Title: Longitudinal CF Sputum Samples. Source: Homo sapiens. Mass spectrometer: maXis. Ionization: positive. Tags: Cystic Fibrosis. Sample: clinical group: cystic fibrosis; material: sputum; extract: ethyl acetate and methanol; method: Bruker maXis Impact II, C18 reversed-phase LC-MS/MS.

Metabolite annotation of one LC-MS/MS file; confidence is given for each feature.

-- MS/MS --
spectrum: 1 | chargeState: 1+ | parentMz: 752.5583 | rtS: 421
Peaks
129.0551  16 "C6H9O3+"
184.0724  100 "C5H15NO4P+"
185.0746  36
203.1799  23 "C15H23+"
307.3064  18
337.2705  19
339.2812  19
361.2714  88
362.2737  32
363.2893  45 "C23H39O3+"
389.3018  32
392.2913  27 "C20H43NO4P+"
611.5414  33 "C41H71O3+"
613.5591  34
Call: Ion formula C43H79NO7P+; adduct and structure open.

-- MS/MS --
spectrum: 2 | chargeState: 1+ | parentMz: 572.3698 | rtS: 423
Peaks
86.0973  5 "C5H12N+"
104.1078  20 "C5H14NO+"
125.0017  3
184.0730  100 "C5H15NO4P+"
185.0779  3
554.3552  3
572.3670  12 "C30H55NO7P+ precursor"
Call: Level 3: LPC 22:4 | C30H54NO7P | [M+H]+. Double-bond position and branching are not determined.

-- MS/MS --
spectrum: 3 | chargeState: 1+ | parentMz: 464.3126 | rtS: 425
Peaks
98.9845  3
109.1010  2
155.0103  6 "C3H8O5P+"
292.2986  100 "C20H38N+"
293.3023  22
310.3095  31 "C20H40NO+"
311.3127  7
390.2746  7 "C20H41NO4P+ (C3H6O2 lost)"
446.3038  3 "C23H45NO5P+ (H2O lost)"
464.3141  5 "C23H47NO6P+ precursor"
Call: LPE O-18:2, C23H46NO6P, [M+H]+ (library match).

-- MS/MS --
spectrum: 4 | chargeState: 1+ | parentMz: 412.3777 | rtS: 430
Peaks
84.0816  2
102.0915  12 "C5H12NO+"
103.0919  2
123.1212  3
184.0754  2
184.1702  3
211.2064  3
255.2315  100 "C16H31O2+"
256.2361  19
272.2580  11 "C16H34NO2+"
312.2893  73 "C19H38NO2+"
313.2911  19
338.3018  2
412.3761  21 "C25H50NO3+ precursor"
Call: C25H50NO3+; most likely C25H49NO3 as [M+H]+. No structure assigned. Class: Fatty Acyls.
Candidates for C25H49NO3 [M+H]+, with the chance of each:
- CCCCCCCCCCCCCC(=O)OCCN1C(C)(C)CC(O)CC1(C)C (in silico), p=20%
- none of these, p=80%

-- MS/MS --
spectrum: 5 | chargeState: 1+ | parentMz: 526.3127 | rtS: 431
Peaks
95.0885  5
135.1196  5
155.0120  5
173.0217  7 "C3H10O6P+"
184.0694  5
251.1314  5
285.2694  5
308.2933  6 "C20H38NO+"
339.2911  14
340.2883  4
341.3053  100 "C21H41O3+"
342.3032  20
354.3020  5
471.2819  8
Call: Ion formula C24H49NO9P+; adduct and structure open. Class: Glycerophospholipids.

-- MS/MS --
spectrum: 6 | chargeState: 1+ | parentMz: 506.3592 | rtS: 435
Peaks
86.0967  19 "C5H12N+"
95.0841  5
104.1073  52 "C5H14NO+"
105.1100  6
125.0002  39 "C2H6O4P+"
166.0588  5
181.0275  22
182.0326  5
184.0740  100 "C5H15NO4P+"
185.0719  6
186.0891  5 "C5H17NO4P+"
224.1062  5
240.1014  10
506.3569  37 "C26H53NO6P+ precursor"
Call: [M+H]+ of LPC O-18:2, C26H52NO6P.

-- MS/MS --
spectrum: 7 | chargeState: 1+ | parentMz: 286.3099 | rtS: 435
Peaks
109.1014  6 "C8H13+"
119.0539  12
121.1318  9
123.1167  18 "C9H15+"
135.1188  6
147.0830  9
149.0078  6
153.0566  5
162.9464  14
180.9535  6
190.9621  10
198.9670  8
268.2999  100 "C18H38N+ (H2O lost)"
269.3057  28
Call: C18H40NO+; most likely C18H39NO as [M+H]+. No structure assigned.

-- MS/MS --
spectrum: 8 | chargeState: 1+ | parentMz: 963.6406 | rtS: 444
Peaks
341.3040  31 "C21H41O3+"
342.3069  7
421.2706  4
464.3122  20 "C23H47NO6P+"
465.3137  5
482.3229  100 "C23H49NO7P+"
483.3262  24
484.3299  4
Call: Ion formula C46H97N2O14P2+; adduct and structure open.

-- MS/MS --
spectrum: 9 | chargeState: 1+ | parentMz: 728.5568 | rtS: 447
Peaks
184.0735  22 "C5H15NO4P+"
263.2340  10
337.2734  100 "C21H37O3+"
338.2739  20
339.2878  84 "C21H39O3+"
340.2896  23
364.2916  8
390.2755  9 "C20H41NO4P+"
392.2886  10
393.2906  8
585.5244  12 "C39H69O3+"
586.5181  9 "C38H68NO3+"
587.5351  12
589.5521  10 "C39H73O3+"
Call: Ion formula C41H79NO7P+; adduct and structure open.

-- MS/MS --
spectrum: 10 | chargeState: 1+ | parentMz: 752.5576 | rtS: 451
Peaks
184.0735  99 "C5H15NO4P+"
185.0768  21
203.1794  28 "C15H23+"
307.2989  11 "C21H39O+"
337.2722  18 "C21H37O3+"
339.2912  14 "C24H37N+•"
361.2729  100 "C23H37O3+"
362.2762  17
363.2866  32
389.3045  27 "C25H41O3+"
392.2907  30 "C20H43NO4P+"
611.5376  32 "C41H71O3+"
612.5401  13
613.5565  22 "C41H73O3+"
Call: Ion formula C43H79NO7P+; adduct and structure open. Class: Glycerophospholipids.

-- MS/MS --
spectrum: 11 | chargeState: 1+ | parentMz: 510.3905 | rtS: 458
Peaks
86.0961  7 "C5H12N+"
104.1070  91 "C5H14NO+"
105.1105  5
124.9996  26 "C2H6O4P+"
166.0637  3
181.0264  2
184.0728  100 "C5H15NO4P+"
185.0756  6
240.0982  2
510.3902  35 "C26H57NO6P+ precursor"
Call: C26H56NO6P, seen as [M+H]+: LPC O-18:0. The spectrum gives chain length, not branching or attachment site.

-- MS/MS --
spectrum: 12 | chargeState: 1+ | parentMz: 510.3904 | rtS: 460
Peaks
86.0967  15 "C5H12N+"
104.1069  78 "C5H14NO+"
105.1099  5
124.9996  35 "C2H6O4P+"
166.0621  4
181.0249  9
184.0727  100 "C5H15NO4P+"
185.0760  6
240.0987  8
508.3739  14
510.3889  26 "C26H57NO6P+ precursor"
Call: LPC O-18:0, C26H56NO6P, [M+H]+ (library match).

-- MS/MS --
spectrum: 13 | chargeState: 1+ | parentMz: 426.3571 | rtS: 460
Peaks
85.0277  100 "C4H5O2+"
109.1008  9 "C8H13+"
130.0834  10
135.1163  10 "C10H15+"
137.0900  8
144.1005  19
149.1353  8
174.1063  9
187.1469  9
235.1743  8
247.2531  7
327.0749  9
367.2890  7
426.3613  47 "C25H48NO4+ precursor"
Call: Ion formula C25H48NO4+; adduct and structure open.

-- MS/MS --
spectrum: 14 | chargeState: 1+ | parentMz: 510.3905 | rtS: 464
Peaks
86.0962  14 "C5H12N+"
104.1070  73 "C5H14NO+"
105.1048  5
125.0001  43 "C2H6O4P+"
126.0087  3
127.0855  3
181.0241  9
184.0734  100 "C5H15NO4P+"
185.0783  5
240.0985  3
371.2242  3
508.3737  23
508.4415  2
510.3903  19 "C26H57NO6P+ precursor"
Call: Level 3: C26H56NO6P | [M+H]+ | LPC O-18:0 or isomer.

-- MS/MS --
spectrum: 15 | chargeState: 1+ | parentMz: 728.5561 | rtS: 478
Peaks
135.1170  10 "C10H15+"
184.0727  50 "C5H15NO4P+"
337.2720  100 "C21H37O3+"
338.2768  28
339.2868  79
340.2906  26
363.2872  17
390.2788  17 "C27H36NO+"
391.2806  10
392.2916  26 "C20H43NO4P+"
585.5215  31 "C39H69O3+"
586.5232  23
587.5343  19
588.5358  10 "C38H70NO3+"
Call: Ion formula C41H79NO7P+; adduct and structure open.

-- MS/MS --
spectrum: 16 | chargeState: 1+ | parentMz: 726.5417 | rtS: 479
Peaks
121.1012  10 "C9H13+"
184.0729  26 "C5H15NO4P+"
186.0773  7
307.2978  7 "C21H39O+"
337.2739  100 "C21H37O3+"
338.2766  12
339.2889  42 "C21H39O3+"
340.2897  6
361.2725  11 "C23H37O3+"
363.2872  18
390.2761  18 "C20H41NO4P+"
585.5210  22 "C39H69O3+"
586.5261  12
587.5385  16 "C39H71O3+"
Call: Ion formula C41H77NO7P+; adduct and structure open.

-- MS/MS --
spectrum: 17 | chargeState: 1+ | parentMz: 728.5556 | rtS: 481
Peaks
184.0726  33 "C5H15NO4P+"
307.2987  10 "C21H39O+"
337.2726  100 "C21H37O3+"
338.2734  22
339.2881  83 "C21H39O3+"
340.2904  13
363.2878  18 "C23H39O3+"
364.2921  6
390.2756  12 "C20H41NO4P+"
392.2897  17
585.5217  23 "C39H69O3+"
586.5279  18
587.5366  10 "C39H71O3+"
589.5574  9 "C39H73O3+"
Call: Ion formula C41H79NO7P+; adduct and structure open. Class: Glycerophospholipids.

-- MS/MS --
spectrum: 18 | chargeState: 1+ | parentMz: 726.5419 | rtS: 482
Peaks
109.1021  7
121.1016  9 "C9H13+"
184.0728  18 "C5H15NO4P+"
185.0764  7
307.2983  7 "C21H39O+"
337.2721  100 "C21H37O3+"
338.2739  15
339.2866  44
363.2891  12 "C23H39O3+"
390.2738  12
392.2899  8
585.5189  31
586.5193  10
587.5325  7
Call: Ion formula C41H77NO7P+; adduct and structure open. Class: Glycerophospholipids.

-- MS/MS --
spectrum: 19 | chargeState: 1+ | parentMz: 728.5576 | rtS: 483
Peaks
184.0737  35 "C5H15NO4P+"
307.2983  6 "C21H39O+"
337.2729  100 "C21H37O3+"
338.2758  22
339.2873  66
340.2905  15
363.2867  7
364.2943  8
390.2761  14 "C20H41NO4P+"
392.2893  19
585.5225  22 "C39H69O3+"
586.5220  14
587.5346  19
589.5467  9
Call: Ion formula C41H79NO7P+; adduct and structure open.

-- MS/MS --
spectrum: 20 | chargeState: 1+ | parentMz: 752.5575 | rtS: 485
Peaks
184.0730  100 "C5H15NO4P+"
185.0754  21
186.0778  7
337.2717  9
361.2724  38 "C23H37O3+"
362.2781  15
363.2871  22
387.2923  7
389.3031  17 "C25H41O3+"
392.2917  13 "C20H43NO4P+"
611.5365  22 "C41H71O3+"
612.5440  10
613.5524  14 "C41H73O3+"
748.6125  9
Call: Ion formula C43H79NO7P+; adduct and structure open. Class: Glycerophospholipids.

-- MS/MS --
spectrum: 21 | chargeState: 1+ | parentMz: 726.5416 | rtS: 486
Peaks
107.0846  6 "C8H11+"
184.0734  21 "C5H15NO4P+"
306.2784  6 "C20H36NO+"
337.2732  100 "C21H37O3+"
338.2773  22
339.2888  44 "C21H39O3+"
340.2890  8
363.2874  13 "C23H39O3+"
364.2881  6
390.2755  13 "C20H41NO4P+"
392.2934  10
585.5219  33 "C39H69O3+"
586.5319  12 "C35H73NO3P+"
587.5357  10
Call: Ion formula C41H77NO7P+; adduct and structure open. Class: Glycerophospholipids.

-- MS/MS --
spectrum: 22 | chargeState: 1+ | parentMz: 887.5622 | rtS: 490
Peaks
184.0732  16 "C9H12O4+•"
203.1777  5
267.2682  4 "C18H35O+"
269.2257  6 "C20H29+"
283.0167  10
287.2356  3
341.3027  33
342.3051  10
627.5327  100 "C41H71O4+"
628.5339  39
629.5460  37
630.5510  8
885.5403  7
887.5712  3 "C47H84O13P+ precursor"
Call: C47H84O13P+; most likely C47H83O13P as [M+H]+. No structure assigned.

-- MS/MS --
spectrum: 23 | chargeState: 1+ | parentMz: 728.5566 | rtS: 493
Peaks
184.0725  40 "C5H15NO4P+"
307.2953  6
337.2723  100 "C21H37O3+"
338.2766  23
339.2876  72 "C21H39O3+"
340.2925  19
363.2864  14
364.2630  6 "C25H34NO+"
390.2749  13 "C20H41NO4P+"
392.2885  16
585.5218  25 "C39H69O3+"
586.5255  15
587.5345  13
589.5576  8
Call: Ion formula C41H79NO7P+; adduct and structure open.

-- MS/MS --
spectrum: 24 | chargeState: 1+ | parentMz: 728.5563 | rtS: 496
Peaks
184.0744  36
307.2987  7 "C21H39O+"
337.2727  100 "C21H37O3+"
338.2763  25
339.2885  55 "C21H39O3+"
340.2893  18
363.2898  9 "C23H39O3+"
390.2758  22 "C20H41NO4P+"
392.2919  17 "C20H43NO4P+"
585.5204  23
586.5228  12
587.5379  15 "C39H71O3+"
588.5405  6
589.5576  9 "C39H73O3+"
Call: Ion formula C41H79NO7P+; adduct and structure open. Class: Glycerophospholipids.

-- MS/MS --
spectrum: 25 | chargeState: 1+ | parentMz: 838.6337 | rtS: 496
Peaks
184.0731  100 "C5H15NO4P+"
185.0710  7
239.2353  5
337.2657  6
363.2892  12 "C23H39O3+"
365.3016  4
575.5037  4 "C37H67O4+"
576.4948  4
577.5180  8 "C37H69O4+"
578.5203  8
651.5256  5
653.5507  12 "C43H73O4+"
654.5536  10
838.6237  15 "C48H89NO8P+ precursor"
Call: phosphatidylcholine; PC 40:4; C48H88NO8P; [M+H]+. Sum composition; the individual chains are not resolved.

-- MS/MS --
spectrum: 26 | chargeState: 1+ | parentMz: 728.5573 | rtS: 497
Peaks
109.1018  8 "C8H13+"
121.0997  8
184.0731  54 "C5H15NO4P+"
307.2974  7
337.2730  100 "C21H37O3+"
338.2767  28
339.2876  80 "C21H39O3+"
340.2949  11
363.2863  15
390.2726  11
392.2933  15
585.5244  19 "C39H69O3+"
586.5270  8
587.5359  14
Call: Ion formula C41H79NO7P+; adduct and structure open.

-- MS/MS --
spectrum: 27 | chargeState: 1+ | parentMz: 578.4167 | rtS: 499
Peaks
104.1067  19 "C5H14NO+"
137.1141  4
167.0346  4
184.0735  100 "C5H15NO4P+"
185.0792  8
240.0901  5
266.9317  4
293.1272  3
293.1678  4
319.1119  6
337.1111  4
395.3525  5 "C25H47O3+"
431.2391  4
578.4206  11 "C30H61NO7P+ precursor"
Call: LPC 22:1, C30H60NO7P, [M+H]+; lysophosphatidylcholine by its class-specific fragments.

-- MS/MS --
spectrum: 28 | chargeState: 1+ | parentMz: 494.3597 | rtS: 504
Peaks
98.9851  2
155.0107  4 "C3H8O5P+"
322.3462  100 "C22H44N+"
323.3495  21
324.3553  2
340.3560  24 "C22H46NO+"
341.3586  6
420.3217  4 "C22H47NO4P+ (C3H6O2 lost)"
476.3501  3 "C25H51NO5P+ (H2O lost)"
494.3597  4 "C25H53NO6P+ precursor"
Call: C25H52NO6P, seen as [M+H]+: LPE O-20:1.

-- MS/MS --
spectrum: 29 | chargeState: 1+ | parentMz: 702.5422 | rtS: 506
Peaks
184.0726  85 "C5H15NO4P+"
265.2507  4
266.2844  9 "C18H36N+"
279.2667  16 "C19H35O+"
280.2715  5
313.2743  5 "C19H37O3+"
337.2730  39 "C21H37O3+"
338.2785  10
339.2883  100 "C21H39O3+"
340.2918  22
364.2599  23 "C18H39NO4P+"
365.2640  5
561.5240  11 "C37H69O3+"
563.5384  6 "C37H71O3+"
Call: Ion formula C39H77NO7P+; adduct and structure open. Class: Glycerophospholipids.

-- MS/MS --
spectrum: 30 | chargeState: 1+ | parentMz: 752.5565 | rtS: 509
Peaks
184.0728  100 "C5H15NO4P+"
185.0755  19
307.2983  10 "C21H39O+"
337.2725  10 "C21H37O3+"
361.2725  68 "C23H37O3+"
362.2753  16
363.2874  31 "C23H39O3+"
364.2566  8
389.3035  39 "C25H41O3+"
390.3065  13
392.2929  17
611.5351  21
612.5427  8
613.5508  15
Call: Ion formula C43H79NO7P+; adduct and structure open. Class: Glycerophospholipids.

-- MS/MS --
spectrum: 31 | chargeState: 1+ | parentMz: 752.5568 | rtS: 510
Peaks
184.0727  100 "C5H15NO4P+"
185.0756  16
186.0786  7
337.2744  11 "C21H37O3+"
361.2718  59 "C23H37O3+"
362.2772  21
363.2867  24
364.2632  10 "C25H34NO+"
364.2880  8
389.3035  38 "C25H41O3+"
390.3030  8
392.2914  18 "C20H43NO4P+"
611.5376  15 "C41H71O3+"
613.5507  15
Call: Ion formula C43H79NO7P+; adduct and structure open.

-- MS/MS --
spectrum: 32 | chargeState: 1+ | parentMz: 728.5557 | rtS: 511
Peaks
135.1156  6
184.0721  35 "C5H15NO4P+"
307.2975  17
337.2720  100 "C21H37O3+"
338.2731  24
339.2882  81 "C21H39O3+"
340.2929  16
363.2888  7 "C23H39O3+"
390.2752  13 "C20H41NO4P+"
392.2927  15
585.5228  15 "C39H69O3+"
586.5272  7
587.5406  17 "C39H71O3+"
589.5624  6
Call: Ion formula C41H79NO7P+; adduct and structure open.

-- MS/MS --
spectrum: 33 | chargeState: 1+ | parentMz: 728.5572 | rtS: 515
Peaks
184.0726  25 "C5H15NO4P+"
307.2971  7
337.2732  100 "C21H37O3+"
338.2760  21
339.2880  60 "C21H39O3+"
340.2918  12
363.2880  6 "C23H39O3+"
390.2764  14 "C20H41NO4P+"
392.2913  16 "C20H43NO4P+"
585.5256  8 "C39H69O3+"
586.5278  7
587.5393  12 "C39H71O3+"
588.5391  5
589.5573  8 "C39H73O3+"
Call: Ion formula C41H79NO7P+; adduct and structure open. Class: Glycerophospholipids.
